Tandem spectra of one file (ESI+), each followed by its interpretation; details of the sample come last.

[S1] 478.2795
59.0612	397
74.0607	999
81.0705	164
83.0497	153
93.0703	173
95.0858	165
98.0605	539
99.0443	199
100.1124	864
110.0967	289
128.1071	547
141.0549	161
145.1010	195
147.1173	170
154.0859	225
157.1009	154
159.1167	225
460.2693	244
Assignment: Ion formula C26H40NO7+; adduct and structure open. It comes off at 501 s.

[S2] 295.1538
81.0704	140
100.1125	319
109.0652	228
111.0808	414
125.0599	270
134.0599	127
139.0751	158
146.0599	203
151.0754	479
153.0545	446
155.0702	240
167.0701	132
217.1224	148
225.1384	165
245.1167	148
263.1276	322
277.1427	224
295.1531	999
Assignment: Ion formula C16H23O5+; adduct and structure open. It comes off at 503 s.

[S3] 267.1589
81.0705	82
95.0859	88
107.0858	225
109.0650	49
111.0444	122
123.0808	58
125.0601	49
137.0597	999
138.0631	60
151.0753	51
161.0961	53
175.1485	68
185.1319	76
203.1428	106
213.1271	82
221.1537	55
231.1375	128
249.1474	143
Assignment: Ion formula C15H23O4+; adduct and structure open. It comes off at 504 s.

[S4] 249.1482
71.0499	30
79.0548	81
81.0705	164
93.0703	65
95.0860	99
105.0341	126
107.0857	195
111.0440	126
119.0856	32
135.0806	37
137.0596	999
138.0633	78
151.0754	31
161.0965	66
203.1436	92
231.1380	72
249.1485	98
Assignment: Ion C15H21O3+, likely [M+H]+ of C15H20O3; structure open. It comes off at 505 s.

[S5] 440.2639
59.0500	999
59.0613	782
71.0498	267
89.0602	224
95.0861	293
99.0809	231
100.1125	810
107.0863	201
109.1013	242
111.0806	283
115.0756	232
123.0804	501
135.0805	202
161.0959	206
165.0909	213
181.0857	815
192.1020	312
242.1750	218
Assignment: Ion formula C23H38NO7+; adduct and structure open. It comes off at 506 s.

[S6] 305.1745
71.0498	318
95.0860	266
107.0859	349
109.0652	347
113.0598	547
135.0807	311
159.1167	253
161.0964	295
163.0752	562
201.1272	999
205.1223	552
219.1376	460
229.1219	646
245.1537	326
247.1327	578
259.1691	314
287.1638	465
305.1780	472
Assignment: Ion formula C18H25O4+; adduct and structure open. It comes off at 520 s.

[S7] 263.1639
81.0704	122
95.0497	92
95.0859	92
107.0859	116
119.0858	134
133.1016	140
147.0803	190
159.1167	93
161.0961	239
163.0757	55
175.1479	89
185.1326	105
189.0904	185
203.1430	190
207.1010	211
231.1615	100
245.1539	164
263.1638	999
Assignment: Ion formula C16H23O3+; adduct and structure open. May be an in-source fragment. It comes off at 523 s.

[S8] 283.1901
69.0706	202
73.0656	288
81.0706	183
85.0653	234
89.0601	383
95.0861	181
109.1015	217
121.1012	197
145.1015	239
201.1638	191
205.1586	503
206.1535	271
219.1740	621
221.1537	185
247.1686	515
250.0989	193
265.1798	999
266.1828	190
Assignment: Ion C16H27O4+, likely [M+H]+ of C16H26O4; structure open. It comes off at 527 s.

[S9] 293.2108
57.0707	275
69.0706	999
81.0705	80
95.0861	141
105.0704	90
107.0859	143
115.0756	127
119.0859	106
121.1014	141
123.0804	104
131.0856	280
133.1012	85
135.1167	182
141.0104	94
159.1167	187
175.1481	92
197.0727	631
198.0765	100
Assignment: Ion formula C18H29O3+; adduct and structure open. It comes off at 531 s.

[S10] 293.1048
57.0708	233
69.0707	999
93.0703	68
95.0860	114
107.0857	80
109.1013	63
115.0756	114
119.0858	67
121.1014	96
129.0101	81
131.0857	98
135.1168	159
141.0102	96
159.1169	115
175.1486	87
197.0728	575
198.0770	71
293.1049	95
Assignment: [M+H]+ of C15H17ClN2O2: Climbazole, CC(C)(C)C(=O)C(Oc1ccc(Cl)cc1)n1ccnc1, or an isomer much like it. It comes off at 532 s.
Ranked candidates for C15H17ClN2O2 [M+H]+: 0.31 Climbazole, CC(C)(C)C(=O)C(Oc1ccc(Cl)cc1)n1ccnc1; 0.69 not listed

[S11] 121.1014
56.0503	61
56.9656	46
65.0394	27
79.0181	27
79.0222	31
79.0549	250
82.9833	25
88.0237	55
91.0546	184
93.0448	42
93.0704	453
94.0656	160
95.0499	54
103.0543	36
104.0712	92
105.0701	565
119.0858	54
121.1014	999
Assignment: Ion formula C9H13+; adduct and structure open. Likely class: Benzene and substituted derivatives. It comes off at 535 s.

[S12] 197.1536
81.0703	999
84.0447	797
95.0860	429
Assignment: Ion formula C12H21O2+; adduct and structure open. It comes off at 543 s.

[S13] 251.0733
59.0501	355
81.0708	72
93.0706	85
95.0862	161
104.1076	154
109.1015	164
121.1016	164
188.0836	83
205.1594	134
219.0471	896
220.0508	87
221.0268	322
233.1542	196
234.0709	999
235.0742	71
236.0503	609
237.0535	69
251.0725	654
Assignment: Ion C13H15O3S+, likely [M+H]+ of C13H14O3S; structure open. It comes off at 544 s.
Ranked candidates for C13H14O3S [M+H]+: 0.34 Dichocetide B, COc1cc([S+](C)[O-])c(OC)c2ccccc12; 0.66 not listed

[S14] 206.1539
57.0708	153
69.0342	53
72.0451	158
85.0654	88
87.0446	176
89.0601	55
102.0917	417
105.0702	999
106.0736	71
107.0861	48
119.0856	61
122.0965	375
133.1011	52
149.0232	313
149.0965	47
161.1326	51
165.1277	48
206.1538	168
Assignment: Ion C13H20NO+, likely [M+H]+ of C13H19NO; structure open. It comes off at 545 s.
Ranked candidates for C13H19NO [M+H]+: 0.07 N-(2-phenylethyl)pentanamide, CCCCC(=O)NCCc1ccccc1; 0.03 3-methyl-n-(2-phenylethyl)butanamide, CC(C)CC(=O)NCCc1ccccc1; 0.90 not listed

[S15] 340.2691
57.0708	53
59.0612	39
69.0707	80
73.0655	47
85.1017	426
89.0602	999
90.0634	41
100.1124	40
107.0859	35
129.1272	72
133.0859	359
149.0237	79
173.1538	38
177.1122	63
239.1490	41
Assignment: Ion C16H38NO6+, likely [M+NH4]+ of C16H34O6; structure open. Likely class: Organooxygen compounds. It comes off at 555 s.
Ranked candidates for C16H34O6 [M+NH4]+: 0.30 2-[2-[2-[2-(2-hexoxyethoxy)ethoxy]ethoxy]ethoxy]ethanol, CCCCCCOCCOCCOCCOCCOCCO; 0.12 CC(C)CCCOCCOCCOCCOCCOCCO; 0.11 CCC(C)CCOCCOCCOCCOCCOCCO; 0.47 not listed

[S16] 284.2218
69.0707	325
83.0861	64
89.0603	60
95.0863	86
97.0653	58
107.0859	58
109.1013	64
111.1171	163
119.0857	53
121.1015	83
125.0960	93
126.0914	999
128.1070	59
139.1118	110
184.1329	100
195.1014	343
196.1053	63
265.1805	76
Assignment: Ion formula C16H30NO3+; adduct and structure open. It comes off at 558 s.

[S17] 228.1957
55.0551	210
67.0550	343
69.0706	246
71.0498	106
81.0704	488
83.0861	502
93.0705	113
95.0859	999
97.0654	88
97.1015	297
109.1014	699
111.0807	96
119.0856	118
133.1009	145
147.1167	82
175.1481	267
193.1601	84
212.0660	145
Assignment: Ion formula C13H26NO2+; adduct and structure open. Likely class: Fatty Acyls. It comes off at 561 s.

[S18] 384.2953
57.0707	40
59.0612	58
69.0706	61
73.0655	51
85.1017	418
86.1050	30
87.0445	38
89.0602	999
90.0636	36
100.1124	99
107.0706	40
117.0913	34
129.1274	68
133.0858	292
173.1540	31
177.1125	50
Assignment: Ion C18H42NO7+, likely [M+NH4]+ of C18H38O7; structure open. Likely class: Organooxygen compounds. It comes off at 562 s.
Ranked candidates for C18H38O7 [M+NH4]+: 0.16 CCCCCCOCCOCCOCCOCCOCCOCCO; 0.10 CCC(C)CCOCCOCCOCCOCCOCCOCCO; 0.04 CC(C)CCCOCCOCCOCCOCCOCCOCCO (in silico); 0.70 not listed

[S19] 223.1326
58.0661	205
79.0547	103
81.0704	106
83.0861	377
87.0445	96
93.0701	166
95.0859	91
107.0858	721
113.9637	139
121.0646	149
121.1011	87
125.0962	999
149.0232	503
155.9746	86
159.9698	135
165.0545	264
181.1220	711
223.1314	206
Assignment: Ion formula C13H19O3+; adduct and structure open. It comes off at 563 s.

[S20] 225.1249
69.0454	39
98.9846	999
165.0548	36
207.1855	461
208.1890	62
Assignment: Ion C9H22O4P+, likely [M+H]+ of C9H21O4P; structure open. Likely class: Organic phosphoric acids and derivatives. It comes off at 567 s.

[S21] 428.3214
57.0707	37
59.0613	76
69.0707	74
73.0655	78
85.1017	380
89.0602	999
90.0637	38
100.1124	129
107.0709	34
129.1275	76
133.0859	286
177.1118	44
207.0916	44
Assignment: Ion C20H46NO8+, likely [M+NH4]+ of C20H42O8; structure open. Likely class: Organooxygen compounds. It comes off at 568 s.
Ranked candidates for C20H42O8 [M+NH4]+: 0.47 CCCCCCOCCOCCOCCOCCOCCOCCOCCO; 0.12 CCC(C)CCOCCOCCOCCOCCOCCOCCOCCO; 0.41 not listed

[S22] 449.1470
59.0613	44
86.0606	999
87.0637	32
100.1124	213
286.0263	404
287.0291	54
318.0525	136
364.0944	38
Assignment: Ion C22H26ClN2O6+, likely [M+H]+ of C22H25ClN2O6; structure open. It comes off at 571 s.
Ranked candidates for C22H25ClN2O6 [M+H]+: 0.20 CCOC(=O)c1c(COCCNC(C)=O)nc(C)c(C(=O)OC)c1-c1ccccc1Cl (in silico); 0.80 not listed

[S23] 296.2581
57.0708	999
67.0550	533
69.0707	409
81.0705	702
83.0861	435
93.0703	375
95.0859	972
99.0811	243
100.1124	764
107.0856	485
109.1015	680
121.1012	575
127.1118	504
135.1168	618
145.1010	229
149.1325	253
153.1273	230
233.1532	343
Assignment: Ion formula C18H34NO2+; adduct and structure open. It comes off at 573 s.

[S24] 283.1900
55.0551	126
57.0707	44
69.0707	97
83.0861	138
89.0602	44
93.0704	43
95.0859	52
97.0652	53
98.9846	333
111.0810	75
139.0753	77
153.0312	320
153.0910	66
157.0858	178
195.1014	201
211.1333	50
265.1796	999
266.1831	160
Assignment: Ion C16H27O4+, likely [M+H]+ of C16H26O4; structure open. It comes off at 587 s.

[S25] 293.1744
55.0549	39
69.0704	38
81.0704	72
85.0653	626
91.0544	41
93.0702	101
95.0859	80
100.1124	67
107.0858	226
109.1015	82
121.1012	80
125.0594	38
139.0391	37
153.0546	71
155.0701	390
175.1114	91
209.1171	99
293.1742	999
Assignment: Ion formula C17H25O4+; adduct and structure open. It comes off at 593 s.

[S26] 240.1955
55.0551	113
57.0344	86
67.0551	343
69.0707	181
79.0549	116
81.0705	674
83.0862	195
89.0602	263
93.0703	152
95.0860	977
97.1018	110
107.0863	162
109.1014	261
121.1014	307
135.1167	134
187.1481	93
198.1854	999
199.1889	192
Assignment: Ion formula C14H26NO2+; adduct and structure open. It comes off at 600 s.

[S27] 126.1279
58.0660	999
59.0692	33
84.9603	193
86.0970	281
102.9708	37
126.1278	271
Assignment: Ion formula C8H16N+; adduct and structure open. May be an in-source fragment. It comes off at 603 s.

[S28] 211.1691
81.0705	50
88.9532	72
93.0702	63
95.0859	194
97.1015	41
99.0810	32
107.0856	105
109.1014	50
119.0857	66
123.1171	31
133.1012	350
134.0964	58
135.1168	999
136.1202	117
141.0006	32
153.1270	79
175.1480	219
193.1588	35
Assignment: Ion C13H23O2+, likely [M+H]+ of C13H22O2; structure open. It comes off at 607 s.

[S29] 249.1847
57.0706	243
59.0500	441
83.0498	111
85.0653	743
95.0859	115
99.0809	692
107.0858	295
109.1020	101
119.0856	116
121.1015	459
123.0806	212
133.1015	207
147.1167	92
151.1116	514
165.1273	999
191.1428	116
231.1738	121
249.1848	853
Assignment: Ion formula C16H25O2+; adduct and structure open. It comes off at 612 s.

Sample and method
Species named by the depositors: Water
Study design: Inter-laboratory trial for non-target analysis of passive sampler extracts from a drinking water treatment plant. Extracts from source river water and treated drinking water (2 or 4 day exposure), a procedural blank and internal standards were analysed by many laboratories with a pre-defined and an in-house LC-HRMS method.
Material: river water passive sampler extract
Method: in-house method, reversed-phase LC-HRMS
Accession: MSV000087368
